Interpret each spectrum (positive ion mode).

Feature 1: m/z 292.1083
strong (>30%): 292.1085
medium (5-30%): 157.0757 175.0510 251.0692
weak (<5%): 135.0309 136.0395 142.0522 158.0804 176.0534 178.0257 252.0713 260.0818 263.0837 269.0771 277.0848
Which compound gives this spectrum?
Ion formula probably C17H14N3O2+. Confidence 0.65. tR 178 s.
Assigned peaks: 292.1085: C17H14N3O2+ precursor; 260.0818: C16H10N3O+ loss of CH4O; 251.0692: C14H9N3O2+•; 175.0510: C9H7N2O2+ loss of C8H7N; 157.0757: C10H9N2+ loss of C7H5NO2; 142.0522: C9H6N2+•; 136.0395: C7H6NO2+ loss of C10H8N2

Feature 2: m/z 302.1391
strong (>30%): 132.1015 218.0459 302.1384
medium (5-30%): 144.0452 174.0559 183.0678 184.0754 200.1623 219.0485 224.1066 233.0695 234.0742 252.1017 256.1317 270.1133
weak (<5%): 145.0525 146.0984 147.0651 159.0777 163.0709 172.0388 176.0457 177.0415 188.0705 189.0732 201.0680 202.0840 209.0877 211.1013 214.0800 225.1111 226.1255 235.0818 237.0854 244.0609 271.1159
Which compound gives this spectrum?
C17H20NO4+; most likely C17H19NO4 as [M+H]+. No structure assigned. Confidence 0.91. tR 196 s.
Assigned peaks: 302.1384: C17H20NO4+ precursor; 270.1133: C16H16NO3+ loss of CH4O; 252.1017: C16H14NO2+ loss of CH6O2; 244.0609: C13H10NO4+ loss of C4H10; 233.0695: C12H11NO4+•; 224.1066: C15H14NO+ loss of C2H6O3; 218.0459: C11H8NO4+ loss of C6H12; 188.0705: C11H10NO2+ loss of C6H10O2; 184.0754: C12H10NO+ loss of C5H10O3; 183.0678: C12H9NO+•; 174.0559: C10H8NO2+ loss of C7H12O2; 172.0388: C10H6NO2+ loss of C7H14O2; 147.0651: C6H11O4+ loss of C11H9N; 144.0452: C9H6NO+ loss of C8H14O3; 132.1015: C6H14NO2+ loss of C11H6O2

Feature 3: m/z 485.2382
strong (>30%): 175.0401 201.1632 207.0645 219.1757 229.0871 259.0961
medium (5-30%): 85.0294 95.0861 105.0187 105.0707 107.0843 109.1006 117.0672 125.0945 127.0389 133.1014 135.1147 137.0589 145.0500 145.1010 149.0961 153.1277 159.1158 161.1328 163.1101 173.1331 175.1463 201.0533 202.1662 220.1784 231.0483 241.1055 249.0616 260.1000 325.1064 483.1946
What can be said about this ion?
Composition C24H37O10+; not identified further. Confidence 0.93. tR 165 s.
Assigned peaks: 259.0961: C15H15O4+; 249.0616: C9H13O8+; 229.0871: C14H13O3+; 207.0645: C11H11O4+; 201.1632: C15H21+; 173.1331: C13H17+; 161.1328: C12H17+; 159.1158: C12H15+; 153.1277: C10H17O+; 149.0961: C10H13O+; 145.1010: C11H13+; 145.0500: C6H9O4+; 137.0589: C8H9O2+; 133.1014: C10H13+; 127.0389: C6H7O3+; 109.1006: C8H13+; 105.0707: C8H9+; 105.0187: C3H5O4+; 95.0861: C7H11+; 85.0294: C4H5O2+

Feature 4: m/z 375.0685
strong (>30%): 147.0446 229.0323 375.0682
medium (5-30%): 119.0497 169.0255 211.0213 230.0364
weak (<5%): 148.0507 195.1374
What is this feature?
C16H16NaO9+; most likely C16H16O9 as [M+Na]+. No structure assigned. Confidence 0.97. tR 173 s.
Assigned peaks: 375.0682: C16H16NaO9+ precursor; 229.0323: C7H10NaO7+ loss of C9H6O2; 211.0213: C7H8NaO6+ loss of C9H8O3; 169.0255: C9H6NaO2+; 147.0446: C9H7O2+; 119.0497: C8H7O+
Chance of each structure for C16H16O9 [M+Na]+: 10% COC(=O)C(CC(=O)O)C(OC(=O)C=Cc1ccc(O)cc1)C(=O)O (in silico); 9% COC(=O)CC(C(=O)O)C(OC(=O)C=Cc1ccc(O)cc1)C(=O)O; 81% none of these

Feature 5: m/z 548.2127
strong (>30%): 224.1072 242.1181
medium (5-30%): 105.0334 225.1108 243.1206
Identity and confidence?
Composition C27H34NO11+; not identified further. This ion alone may not settle the call. Confidence 0.94. tR 183 s.
Assigned peaks: 242.1181: C15H16NO2+; 224.1072: C15H14NO+; 105.0334: C7H5O+

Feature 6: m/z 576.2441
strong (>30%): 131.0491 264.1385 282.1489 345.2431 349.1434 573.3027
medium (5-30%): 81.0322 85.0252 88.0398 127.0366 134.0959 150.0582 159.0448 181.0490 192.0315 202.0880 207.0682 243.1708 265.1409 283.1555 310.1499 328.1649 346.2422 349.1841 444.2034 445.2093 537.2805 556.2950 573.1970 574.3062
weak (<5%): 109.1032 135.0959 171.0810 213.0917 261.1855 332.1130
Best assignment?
Composition C29H38NO11+; not identified further. Confidence 0.94. tR 204 s.
Assigned peaks: 445.2093: C24H31NO7+•; 444.2034: C24H30NO7+ loss of C5H8O4; 349.1841: C16H29O8+; 349.1434: C22H21O4+; 345.2431: C22H33O3+; 332.1130: C17H18NO6+; 310.1499: C12H24NO8+; 283.1555: C15H23O5+; 282.1489: C18H20NO2+; 264.1385: C18H18NO+; 261.1855: C17H25O2+; 213.0917: C14H13O2+; 181.0490: C9H9O4+; 171.0810: C12H11O+; 159.0448: C10H7O2+; 131.0491: C9H7O+

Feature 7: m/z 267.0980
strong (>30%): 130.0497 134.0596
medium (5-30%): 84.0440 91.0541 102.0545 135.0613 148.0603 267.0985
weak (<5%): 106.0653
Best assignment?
C12H15N2O5+; most likely C12H14N2O5 as [M+H]+. No structure assigned. Likely class: Carboxylic acids and derivatives. Confidence 0.96. tR 105 s.
Assigned peaks: 267.0985: C12H15N2O5+ precursor; 148.0603: C5H10NO4+ loss of C7H5NO; 134.0596: C8H8NO+ loss of C4H7NO4; 130.0497: C5H8NO3+ loss of C7H7NO2; 102.0545: C4H8NO2+ loss of C8H7NO3; 91.0541: C7H7+ loss of C5H8N2O5; 84.0440: C4H6NO+ loss of C8H9NO4
Chance of each structure for C12H14N2O5 [M+H]+: 21% CNc1ccccc1C(=O)NC(CC(=O)O)C(=O)O (in silico); 79% none of these

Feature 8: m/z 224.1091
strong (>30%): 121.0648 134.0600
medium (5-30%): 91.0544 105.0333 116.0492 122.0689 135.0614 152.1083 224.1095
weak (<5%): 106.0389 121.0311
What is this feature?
Composition C12H18NOS+; not identified further. Confidence 0.99. tR 155 s.
Assigned peaks: 224.1095: C12H18NOS+ precursor; 134.0600: C8H8NO+ loss of C4H10S; 121.0648: C8H9O+ loss of C4H9NS; 116.0492: C8H6N+ loss of C4H12OS; 105.0333: C7H5O+ loss of C5H13NS; 91.0544: C7H7+ loss of C5H11NOS
Chance of each structure for C12H17NOS [M+H]+: 12% S-butyl 2-(methylamino)benzenecarbothioate, CCCCSC(=O)c1ccccc1NC; 88% none of these

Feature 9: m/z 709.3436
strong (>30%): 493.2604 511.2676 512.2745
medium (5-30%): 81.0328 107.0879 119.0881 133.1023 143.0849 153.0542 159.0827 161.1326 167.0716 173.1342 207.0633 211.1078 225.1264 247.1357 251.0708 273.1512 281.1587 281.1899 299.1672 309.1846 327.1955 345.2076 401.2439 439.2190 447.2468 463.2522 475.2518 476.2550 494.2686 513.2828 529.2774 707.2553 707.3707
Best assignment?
Composition C36H53O14+; not identified further. Confidence 0.91. tR 199 s.
Assigned peaks: 529.2774: C30H41O8+ loss of C6H12O6; 513.2828: C30H41O7+ loss of C6H12O7; 512.2745: C30H40O7+•; 511.2676: C30H39O7+ loss of C6H14O7; 494.2686: C30H38O6+•; 475.2518: C23H39O10+; 463.2522: C22H39O10+; 439.2190: C19H35O11+; 345.2076: C21H29O4+; 327.1955: C21H27O3+; 309.1846: C21H25O2+; 281.1899: C20H25O+; 281.1587: C12H25O7+; 251.0708: C16H11O3+; 225.1264: C16H17O+; 161.1326: C12H17+; 153.0542: C8H9O3+; 143.0849: C11H11+; 81.0328: C5H5O+

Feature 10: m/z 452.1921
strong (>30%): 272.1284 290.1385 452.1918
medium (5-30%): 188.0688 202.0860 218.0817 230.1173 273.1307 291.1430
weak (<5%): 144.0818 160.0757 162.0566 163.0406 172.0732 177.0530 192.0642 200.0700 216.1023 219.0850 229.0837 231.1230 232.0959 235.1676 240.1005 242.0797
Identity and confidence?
C22H30NO9+; most likely C22H29NO9 as [M+H]+. No structure assigned. Likely class: Quinolines and derivatives. Confidence 0.94. tR 90 s.
Assigned peaks: 452.1918: C22H30NO9+ precursor; 290.1385: C16H20NO4+ loss of C6H10O5; 272.1284: C16H18NO3+ loss of C6H12O6; 232.0959: C13H14NO3+; 230.1173: C14H16NO2+; 218.0817: C12H12NO3+; 216.1023: C13H14NO2+; 202.0860: C12H12NO2+; 200.0700: C12H10NO2+; 160.0757: C10H10NO+

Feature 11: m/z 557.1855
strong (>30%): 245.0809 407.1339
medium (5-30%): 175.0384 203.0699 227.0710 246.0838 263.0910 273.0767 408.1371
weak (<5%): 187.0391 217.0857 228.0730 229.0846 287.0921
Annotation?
C25H33O14+; most likely C25H32O14 as [M+H]+. No structure assigned. Likely class: Coumarins and derivatives. Confidence 0.99. tR 137 s.
Assigned peaks: 407.1339: C20H23O9+ loss of C5H10O5; 273.0767: C15H13O5+; 263.0910: C14H15O5+; 245.0809: C14H13O4+; 227.0710: C14H11O3+; 203.0699: C12H11O3+; 175.0384: C10H7O3+
Chance of each structure for C25H32O14 [M+H]+: 9% CC1(C)Oc2ccc3ccc(=O)oc3c2C(OC2OCC(O)C(O)C2O)C1OC1OC(CO)C(O)C(O)C1O (in silico); 7% CC1(C)Oc2ccc3ccc(=O)oc3c2C(O)C1OC1OC(COC2OCC(O)(CO)C2O)C(O)C(O)C1O; 5% CC(C)(OC1OC(COC2OCC(O)(CO)C2O)C(O)C(O)C1O)C1Oc2ccc3ccc(=O)oc3c2C1O; 79% none of these

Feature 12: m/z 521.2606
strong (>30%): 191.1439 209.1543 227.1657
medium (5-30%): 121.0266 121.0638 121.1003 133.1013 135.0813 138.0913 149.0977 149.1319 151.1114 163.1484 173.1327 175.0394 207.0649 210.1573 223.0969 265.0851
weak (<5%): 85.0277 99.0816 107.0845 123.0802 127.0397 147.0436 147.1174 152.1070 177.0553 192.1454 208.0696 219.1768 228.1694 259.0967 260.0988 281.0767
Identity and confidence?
Composition C24H41O12+; not identified further. Likely class: Fatty Acyls. Confidence 0.96. tR 123 s.
Assigned peaks: 265.0851: C17H13O3+; 223.0969: C12H15O4+; 209.1543: C13H21O2+; 207.0649: C11H11O4+; 191.1439: C13H19O+; 177.0553: C10H9O3+; 175.0394: C10H7O3+; 173.1327: C13H17+; 163.1484: C12H19+; 151.1114: C10H15O+; 149.1319: C11H17+; 147.0436: C9H7O2+; 135.0813: C9H11O+; 133.1013: C10H13+; 123.0802: C8H11O+; 121.1003: C9H13+

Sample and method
Sample origin: Citrus sinensis
Acquired on: maXis 4G
Preparation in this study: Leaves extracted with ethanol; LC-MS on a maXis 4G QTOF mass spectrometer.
Run details: material: leaf; extract: ethanol; method: maXis 4G LC-MS
Study: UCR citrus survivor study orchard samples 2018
